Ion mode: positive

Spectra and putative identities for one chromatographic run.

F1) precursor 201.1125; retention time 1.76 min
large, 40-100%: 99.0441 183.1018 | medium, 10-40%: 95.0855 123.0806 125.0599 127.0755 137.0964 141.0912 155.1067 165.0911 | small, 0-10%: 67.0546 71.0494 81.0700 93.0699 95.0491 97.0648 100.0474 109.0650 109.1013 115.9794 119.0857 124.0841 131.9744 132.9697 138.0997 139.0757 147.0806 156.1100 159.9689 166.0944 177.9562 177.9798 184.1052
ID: Composition C10H17O4+; not identified further. Estimated probability 1.00.
Assigned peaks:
71.0494 C4H7O+
81.0700 C6H9+
93.0699 C7H9+
95.0855 C7H11+
97.0648 C6H9O+
99.0441 C5H7O2+
109.1013 C8H13+ (C2H4O4 lost)
119.0857 C9H11+ (CH6O4 lost)
123.0806 C8H11O+ (C2H6O3 lost)
125.0599 C7H9O2+ (C3H8O2 lost)
127.0755 C7H11O2+ (C3H6O2 lost)
137.0964 C9H13O+ (CH2O2 + H2O lost)
141.0912 C8H13O2+ (C2H4O2 lost)
147.0806 C10H11O+ (3 H2O lost)
155.1067 C9H15O2+ (CH2O2 lost)
165.0911 C10H13O2+ (2 H2O lost)
183.1018 C10H15O3+ (H2O lost)

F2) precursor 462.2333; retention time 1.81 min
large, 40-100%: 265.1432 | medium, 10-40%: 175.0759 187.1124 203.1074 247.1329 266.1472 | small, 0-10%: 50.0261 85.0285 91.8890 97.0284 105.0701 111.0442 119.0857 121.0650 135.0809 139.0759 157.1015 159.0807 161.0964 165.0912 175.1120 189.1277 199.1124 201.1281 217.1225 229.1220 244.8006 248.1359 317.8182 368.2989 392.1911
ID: Ion C21H36NO10+, likely [M+NH4]+ of C21H32O10; structure open. Class: Prenol lipids. Estimated probability 0.96.
Chance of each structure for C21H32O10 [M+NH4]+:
dihydrophaseic acid 4-O-glucoside, CC(C=CC1(O)C2(C)COC1(C)CC(OC1OC(CO)C(O)C(O)C1O)C2)=CC(=O)O, p=0.27
CC1C2(OC3OC(CO)C(O)C(O)C3O)CC34CC(=O)OC3(CC(O)C4C)C1(C)CO2, p=0.05
not listed, p=0.68
Assigned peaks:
85.0285 C4H5O2+
97.0284 C5H5O2+
105.0701 C8H9+
111.0442 C6H7O2+
119.0857 C9H11+
121.0650 C8H9O+
135.0809 C9H11O+
139.0759 C8H11O2+
157.1015 C12H13+
159.0807 C11H11O+
161.0964 C11H13O+
165.0912 C10H13O2+
175.0759 C11H11O2+
175.1120 C12H15O+
187.1124 C13H15O+
189.1277 C13H17O+
199.1124 C14H15O+
201.1281 C14H17O+
203.1074 C13H15O2+
217.1225 C14H17O2+
229.1220 C15H17O2+
247.1329 C15H19O3+
265.1432 C15H21O4+
392.1911 C17H30NO9+ (C4H6O lost)

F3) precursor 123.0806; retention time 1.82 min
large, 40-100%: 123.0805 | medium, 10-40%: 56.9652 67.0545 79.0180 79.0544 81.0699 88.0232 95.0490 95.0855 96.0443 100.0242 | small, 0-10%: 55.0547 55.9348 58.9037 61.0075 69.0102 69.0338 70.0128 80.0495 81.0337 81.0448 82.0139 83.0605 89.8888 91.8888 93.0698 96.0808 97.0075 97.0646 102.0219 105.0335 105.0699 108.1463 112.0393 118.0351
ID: Ion C8H11O+, likely [M+H]+ of C8H10O; structure open. Estimated probability 0.92.
Assigned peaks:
55.0547 C4H7+ (C4H4O lost)
67.0545 C5H7+ (C3H4O lost)
69.0338 C4H5O+ (C4H6 lost)
79.0180 C5H3O+ (C3H8 lost)
79.0544 C6H7+ (C2H4O lost)
81.0337 C5H5O+ (C3H6 lost)
81.0699 C6H9+ (C2H2O lost)
93.0698 C7H9+ (CH2O lost)
95.0490 C6H7O+ (C2H4 lost)
95.0855 C7H11+ (CO lost)
97.0646 C6H9O+ (C2H2 lost)
105.0699 C8H9+ (H2O lost)
123.0805 precursor

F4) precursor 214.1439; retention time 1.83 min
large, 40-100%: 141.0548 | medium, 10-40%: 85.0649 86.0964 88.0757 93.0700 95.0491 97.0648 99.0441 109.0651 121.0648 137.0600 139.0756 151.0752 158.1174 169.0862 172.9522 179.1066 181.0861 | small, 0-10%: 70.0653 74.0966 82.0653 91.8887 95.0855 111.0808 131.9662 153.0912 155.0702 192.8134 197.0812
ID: Ion C11H20NO3+, likely [M+NH4]+ of C11H16O3; structure open. Estimated probability 0.98.
Assigned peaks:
85.0649 C5H9O+
93.0700 C7H9+
95.0491 C6H7O+
95.0855 C7H11+
97.0648 C6H9O+
99.0441 C5H7O2+
109.0651 C7H9O+
111.0808 C7H11O+
121.0648 C8H9O+ (C3H11NO2 lost)
137.0600 C8H9O2+ (C3H11NO lost)
139.0756 C8H11O2+ (C3H9NO lost)
141.0548 C7H9O3+ (C4H11N lost)
151.0752 C9H11O2+ (C2H9NO lost)
153.0912 C9H13O2+ (C2H7NO lost)
155.0702 C8H11O3+ (C3H9N lost)
158.1174 C8H16NO2+ (C3H4O lost)
169.0862 C9H13O3+ (C2H7N lost)
179.1066 C11H15O2+ (H2O + NH3 lost)

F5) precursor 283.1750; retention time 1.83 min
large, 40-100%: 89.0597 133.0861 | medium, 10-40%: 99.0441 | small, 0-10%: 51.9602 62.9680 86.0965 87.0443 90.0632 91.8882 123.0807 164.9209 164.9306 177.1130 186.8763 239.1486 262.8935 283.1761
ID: Formula C12H26O7, ion [M+H]+. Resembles Hexaethylene glycol (OCCOCCOCCOCCOCCOCCO) but not peak for peak; possibly an isomer. Belongs to Organooxygen compounds.
Assigned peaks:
87.0443 C4H7O2+
89.0597 C4H9O2+
133.0861 C6H13O3+
177.1130 C8H17O4+
239.1486 C10H23O6+ (C2H4O lost)
283.1761 precursor

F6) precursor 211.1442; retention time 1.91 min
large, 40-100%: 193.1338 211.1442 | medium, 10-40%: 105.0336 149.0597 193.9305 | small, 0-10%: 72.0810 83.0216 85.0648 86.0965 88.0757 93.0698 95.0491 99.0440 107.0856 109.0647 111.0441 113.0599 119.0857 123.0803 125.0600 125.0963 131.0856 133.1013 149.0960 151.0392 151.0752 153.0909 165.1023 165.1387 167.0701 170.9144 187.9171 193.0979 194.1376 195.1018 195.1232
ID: Composition C11H19N2O2+; not identified further. Estimated probability 0.94.
Assigned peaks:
72.0810 C4H10N+
85.0648 C5H9O+
86.0965 C5H12N+
88.0757 C4H10NO+
93.0698 C7H9+
95.0491 C6H7O+
99.0440 C5H7O2+
105.0336 C7H5O+
107.0856 C8H11+
109.0647 C7H9O+
111.0441 C6H7O2+
113.0599 C6H9O2+ (C5H10N2 lost)
119.0857 C9H11+ (C2H8N2O2 lost)
123.0803 C8H11O+ (C3H8N2O lost)
125.0600 C7H9O2+ (C4H10N2 lost)
125.0963 C8H13O+ (C3H6N2O lost)
131.0856 C10H11+ (CH8N2O2 lost)
133.1013 C10H13+ (CH6N2O2 lost)
149.0960 C10H13O+ (CH6N2O lost)
151.0752 C9H11O2+ (C2H8N2 lost)
153.0909 C9H13O2+ (C2H6N2 lost)
165.1023 C9H13N2O+ (C2H6O lost)
165.1387 C10H17N2+ (CH2O2 lost)
193.1338 C11H17N2O+ (H2O lost)
211.1442 precursor

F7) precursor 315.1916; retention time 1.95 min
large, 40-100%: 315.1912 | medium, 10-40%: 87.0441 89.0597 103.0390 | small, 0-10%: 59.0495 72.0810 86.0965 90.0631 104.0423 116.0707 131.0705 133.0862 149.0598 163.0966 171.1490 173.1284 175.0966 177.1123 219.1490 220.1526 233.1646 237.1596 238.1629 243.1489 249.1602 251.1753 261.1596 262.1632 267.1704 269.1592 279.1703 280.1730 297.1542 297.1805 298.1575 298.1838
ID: Ion C15H27N2O5+, likely [M+H]+ of C15H26N2O5; structure open. Estimated probability 0.91.
Assigned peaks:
59.0495 C3H7O+
72.0810 C4H10N+
86.0965 C5H12N+
87.0441 C4H7O2+
89.0597 C4H9O2+
103.0390 C4H7O3+
116.0707 C5H10NO2+
131.0705 C6H11O3+
133.0862 C6H13O3+
149.0598 C9H9O2+
163.0966 C7H15O4+
171.1490 C9H19N2O+
173.1284 C8H17N2O2+
175.0966 C8H15O4+
177.1123 C8H17O4+
219.1490 C13H19N2O+ (C2H8O4 lost)
233.1646 C14H21N2O+ (CH6O4 lost)
237.1596 C13H21N2O2+ (C2H6O3 lost)
243.1489 C15H19N2O+ (H8O4 lost)
249.1602 C14H21N2O2+ (CH6O3 lost)
251.1753 C14H23N2O2+ (CH2O2 + H2O lost)
261.1596 C15H21N2O2+ (3 H2O lost)
267.1704 C14H23N2O3+ (CH4O2 lost)
279.1703 C15H23N2O3+ (2 H2O lost)
297.1805 C15H25N2O4+ (H2O lost)
315.1912 precursor

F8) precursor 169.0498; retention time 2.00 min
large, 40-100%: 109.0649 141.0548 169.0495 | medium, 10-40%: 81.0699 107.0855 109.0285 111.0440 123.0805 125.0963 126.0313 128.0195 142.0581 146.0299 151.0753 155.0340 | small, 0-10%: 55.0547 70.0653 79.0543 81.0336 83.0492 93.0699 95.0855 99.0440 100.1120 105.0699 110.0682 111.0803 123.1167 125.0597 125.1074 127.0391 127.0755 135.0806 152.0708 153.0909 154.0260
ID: Ion C8H9O4+, likely [M+H]+ of C8H8O4; structure open. Estimated probability 0.94.
Chance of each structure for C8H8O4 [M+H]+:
2,6-Dimethoxyquinone, COC1=CC(=O)C=C(OC)C1=O, p=0.18
2,5-Dimethoxy-1,4-benzoquinone, COC1=CC(=O)C(OC)=CC1=O, p=0.14
4,5-dimethoxycyclohexa-3,5-diene-1,2-dione, COC1=CC(=O)C(=O)C=C1OC, p=0.05
3,5-dimethoxycyclohexa-3,5-diene-1,2-dione, COC1=CC(=O)C(=O)C(OC)=C1, p=0.04
not listed, p=0.59
Assigned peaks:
55.0547 C4H7+
79.0543 C6H7+ (C2H2O4 lost)
81.0336 C5H5O+ (C3H4O3 lost)
81.0699 C6H9+ (C2O4 lost)
83.0492 C5H7O+ (C3H2O3 lost)
99.0440 C5H7O2+ (C3H2O2 lost)
109.0285 C6H5O2+ (C2H4O2 lost)
111.0440 C6H7O2+ (C2H2O2 lost)
125.0597 C7H9O2+ (CO2 lost)
126.0313 C6H6O3+•
127.0391 C6H7O3+ (C2H2O lost)
141.0548 C7H9O3+ (CO lost)
155.0340 C7H7O4+ (CH2 lost)
169.0495 precursor

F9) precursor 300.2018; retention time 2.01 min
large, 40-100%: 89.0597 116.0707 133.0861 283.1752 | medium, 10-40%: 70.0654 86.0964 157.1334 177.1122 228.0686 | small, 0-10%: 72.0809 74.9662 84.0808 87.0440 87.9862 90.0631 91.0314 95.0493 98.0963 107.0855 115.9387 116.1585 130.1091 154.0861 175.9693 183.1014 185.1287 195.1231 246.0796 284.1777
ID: Composition C12H30NO7+; not identified further. Class: Organooxygen compounds. Estimated probability 1.00.
Assigned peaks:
89.0597 C4H9O2+
95.0493 C6H7O+
133.0861 C6H13O3+
183.1014 C10H15O3+
283.1752 C12H27O7+ (NH3 lost)

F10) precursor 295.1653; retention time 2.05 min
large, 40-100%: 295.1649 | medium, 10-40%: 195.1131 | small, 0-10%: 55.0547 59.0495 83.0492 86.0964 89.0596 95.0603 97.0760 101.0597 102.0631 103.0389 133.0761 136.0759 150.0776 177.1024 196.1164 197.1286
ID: Composition C15H23N2O4+; not identified further. Estimated probability 1.00.
Assigned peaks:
55.0547 C4H7+
83.0492 C5H7O+
95.0603 C5H7N2+
101.0597 C5H9O2+
133.0761 C8H9N2+
136.0759 C8H10NO+
177.1024 C10H13N2O+
195.1131 C10H15N2O2+
295.1649 precursor

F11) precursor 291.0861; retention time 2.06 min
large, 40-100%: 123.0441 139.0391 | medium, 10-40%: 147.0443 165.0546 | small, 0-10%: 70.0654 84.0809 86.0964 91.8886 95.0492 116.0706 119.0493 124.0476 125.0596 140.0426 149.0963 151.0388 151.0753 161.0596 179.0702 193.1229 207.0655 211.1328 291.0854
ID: Level 2: epicatechin | C15H14O6 | [M+H]+ | Oc1cc(O)c2c(c1)OC(c1ccc(O)c(O)c1)C(O)C2 The spectrum does not separate it from 3`,4,4`,5,7-Pentahydroxyflavan (Oc1cc(O)c2c(c1)OC(c1ccc(O)c(O)c1)CC2O). Belongs to Flavonoids.
Assigned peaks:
95.0492 C6H7O+
119.0493 C8H7O+
123.0441 C7H7O2+
139.0391 C7H7O3+
147.0443 C9H7O2+
151.0388 C8H7O3+
161.0596 C10H9O2+
165.0546 C9H9O3+
179.0702 C10H11O3+
207.0655 C11H11O4+ (C4H4O2 lost)
291.0854 precursor

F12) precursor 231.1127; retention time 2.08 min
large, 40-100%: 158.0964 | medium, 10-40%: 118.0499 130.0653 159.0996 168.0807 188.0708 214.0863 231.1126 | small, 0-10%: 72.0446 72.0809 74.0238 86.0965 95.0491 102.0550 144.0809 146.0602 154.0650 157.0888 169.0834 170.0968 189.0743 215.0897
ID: Level 2: Tetrahydroharman-3-carboxylic acid | C13H14N2O2 | [M+H]+ | CC1NC(C(=O)O)Cc2c1[nH]c1ccccc21. (Alkaloids and derivatives / Harmala alkaloids).
Assigned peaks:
74.0238 C2H4NO2+
102.0550 C4H8NO2+
130.0653 C9H8N+ indolylmethyl (quinolinium)
144.0809 C10H10N+ (C3H5NO2 lost)
146.0602 C9H8NO+ (C4H7NO lost)
154.0650 C11H8N+ (C2H7NO2 lost)
158.0964 C11H12N+ (C2H3NO2 lost)
168.0807 C12H10N+ (CH5NO2 lost)
170.0968 C12H12N+ (CH3NO2 lost)
188.0708 C11H10NO2+ (C2H5N lost)
214.0863 C13H12NO2+ (NH3 lost)
231.1126 precursor

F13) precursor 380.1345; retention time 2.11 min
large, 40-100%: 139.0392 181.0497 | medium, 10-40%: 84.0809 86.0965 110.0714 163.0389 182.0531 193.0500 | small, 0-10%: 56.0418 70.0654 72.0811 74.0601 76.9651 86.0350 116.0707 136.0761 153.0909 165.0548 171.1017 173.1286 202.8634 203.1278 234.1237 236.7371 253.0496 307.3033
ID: Ion C18H22NO8+, likely [M+NH4]+ of C18H18O8; structure open. Estimated probability 0.92.
Assigned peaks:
139.0392 C7H7O3+
153.0909 C9H13O2+
163.0389 C9H7O3+
165.0548 C9H9O3+
171.1017 C9H15O3+
181.0497 C9H9O4+
193.0500 C10H9O4+

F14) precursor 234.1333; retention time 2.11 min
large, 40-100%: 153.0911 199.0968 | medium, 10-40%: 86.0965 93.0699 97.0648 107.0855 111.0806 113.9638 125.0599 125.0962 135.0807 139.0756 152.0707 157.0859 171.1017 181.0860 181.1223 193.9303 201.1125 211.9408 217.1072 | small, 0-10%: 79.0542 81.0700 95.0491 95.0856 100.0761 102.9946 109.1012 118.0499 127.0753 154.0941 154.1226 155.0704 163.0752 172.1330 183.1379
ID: Composition C10H20NO5+; not identified further. Estimated probability 1.00.
Assigned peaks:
79.0542 C6H7+
81.0700 C6H9+
93.0699 C7H9+
95.0491 C6H7O+
95.0856 C7H11+
97.0648 C6H9O+
107.0855 C8H11+
109.1012 C8H13+
111.0806 C7H11O+
125.0599 C7H9O2+
125.0962 C8H13O+
127.0753 C7H11O2+
135.0807 C9H11O+ (CH9NO4 lost)
139.0756 C8H11O2+ (C2H9NO3 lost)
152.0707 C8H10NO2+ (C2H10O3 lost)
153.0911 C9H13O2+ (CH7NO3 lost)
154.1226 C9H16NO+ (CH4O4 lost)
155.0704 C8H11O3+ (C2H9NO2 lost)
157.0859 C8H13O3+ (C2H7NO2 lost)
163.0752 C10H11O2+ (H9NO3 lost)
171.1017 C9H15O3+ (CH5NO2 lost)
172.1330 C9H18NO2+ (CH2O3 lost)
181.0860 C10H13O3+ (2 H2O + NH3 lost)
199.0968 C10H15O4+ (H2O + NH3 lost)
217.1072 C10H17O5+ (NH3 lost)

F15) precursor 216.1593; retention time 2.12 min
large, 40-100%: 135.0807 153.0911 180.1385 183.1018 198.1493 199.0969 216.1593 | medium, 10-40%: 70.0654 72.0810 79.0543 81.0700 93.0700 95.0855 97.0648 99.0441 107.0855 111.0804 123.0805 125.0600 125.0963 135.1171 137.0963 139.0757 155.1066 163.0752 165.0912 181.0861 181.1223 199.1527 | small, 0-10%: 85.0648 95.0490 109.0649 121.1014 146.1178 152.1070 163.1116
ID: Ion C11H22NO3+, likely [M+H]+ of C11H21NO3; structure open. Estimated probability 0.75.
Assigned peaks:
70.0654 C4H8N+
72.0810 C4H10N+
79.0543 C6H7+
81.0700 C6H9+
85.0648 C5H9O+
93.0700 C7H9+
95.0490 C6H7O+
95.0855 C7H11+
97.0648 C6H9O+
99.0441 C5H7O2+
107.0855 C8H11+
109.0649 C7H9O+
111.0804 C7H11O+
121.1014 C9H13+ (C2H9NO3 lost)
123.0805 C8H11O+ (C3H11NO2 lost)
125.0963 C8H13O+ (C3H9NO2 lost)
135.0807 C9H11O+ (C2H11NO2 lost)
135.1171 C10H15+ (CH7NO3 lost)
137.0963 C9H13O+ (C2H9NO2 lost)
139.0757 C8H11O2+ (C3H11NO lost)
146.1178 C7H16NO2+ (C4H6O lost)
152.1070 C9H14NO+ (C2H8O2 lost)
153.0911 C9H13O2+ (C2H9NO lost)
155.1066 C9H15O2+ (C2H7NO lost)
163.1116 C11H15O+ (2 H2O + NH3 lost)
180.1385 C11H18NO+ (2 H2O lost)
181.1223 C11H17O2+ (H2O + NH3 lost)
198.1493 C11H20NO2+ (H2O lost)
216.1593 precursor

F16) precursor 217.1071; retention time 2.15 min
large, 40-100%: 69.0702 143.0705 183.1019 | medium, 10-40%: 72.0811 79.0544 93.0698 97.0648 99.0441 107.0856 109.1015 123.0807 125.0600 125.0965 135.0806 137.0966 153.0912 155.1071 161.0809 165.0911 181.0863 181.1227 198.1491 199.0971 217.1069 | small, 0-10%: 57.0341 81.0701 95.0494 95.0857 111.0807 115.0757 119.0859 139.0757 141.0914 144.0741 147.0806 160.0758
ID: Composition C10H17O5+; not identified further. Estimated probability 0.98.
Assigned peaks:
57.0341 C3H5O+
69.0702 C5H9+
79.0544 C6H7+
81.0701 C6H9+
93.0698 C7H9+
95.0494 C6H7O+
95.0857 C7H11+
97.0648 C6H9O+
99.0441 C5H7O2+
107.0856 C8H11+
109.1015 C8H13+
111.0807 C7H11O+
115.0757 C6H11O2+
119.0859 C9H11+ (CH6O5 lost)
123.0807 C8H11O+ (C2H6O4 lost)
125.0600 C7H9O2+ (C3H8O3 lost)
125.0965 C8H13O+ (C2H4O4 lost)
135.0806 C9H11O+ (CH6O4 lost)
137.0966 C9H13O+ (CH4O4 lost)
139.0757 C8H11O2+ (C2H6O3 lost)
141.0914 C8H13O2+ (C2H4O3 lost)
143.0705 C7H11O3+ (C3H6O2 lost)
153.0912 C9H13O2+ (CH2O2 + H2O lost)
155.1071 C9H15O2+ (CH2O3 lost)
161.0809 C7H13O4+ (C3H4O lost)
181.0863 C10H13O3+ (2 H2O lost)
199.0971 C10H15O4+ (H2O lost)
217.1069 precursor

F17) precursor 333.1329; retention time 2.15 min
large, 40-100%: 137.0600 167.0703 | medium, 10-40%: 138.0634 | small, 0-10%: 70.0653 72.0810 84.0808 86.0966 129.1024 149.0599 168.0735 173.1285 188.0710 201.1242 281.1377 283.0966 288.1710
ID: Composition C18H21O6+; not identified further. Estimated probability 1.00.
Assigned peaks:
137.0600 C8H9O2+
167.0703 C9H11O3+

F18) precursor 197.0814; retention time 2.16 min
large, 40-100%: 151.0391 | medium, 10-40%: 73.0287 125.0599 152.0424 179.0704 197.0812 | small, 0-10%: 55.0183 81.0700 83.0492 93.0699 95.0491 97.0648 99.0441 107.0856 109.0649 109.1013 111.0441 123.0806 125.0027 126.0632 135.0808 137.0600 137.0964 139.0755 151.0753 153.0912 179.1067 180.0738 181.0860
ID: Ion C10H13O4+, likely [M+H]+ of C10H12O4; structure open. Class: Organooxygen compounds. Estimated probability 0.99.
Chance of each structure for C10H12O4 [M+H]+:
beta-Hydroxypropiovanillone, COc1cc(C(=O)CCO)ccc1O, p=0.12
not listed, p=0.88
Assigned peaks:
73.0287 C3H5O2+
95.0491 C6H7O+
125.0599 C7H9O2+ (C3H4O2 lost)
137.0600 C8H9O2+ (C2H4O2 lost)
151.0391 C8H7O3+ (C2H6O lost)
151.0753 C9H11O2+ (CH2O2 lost)
179.0704 C10H11O3+ (H2O lost)
197.0812 precursor
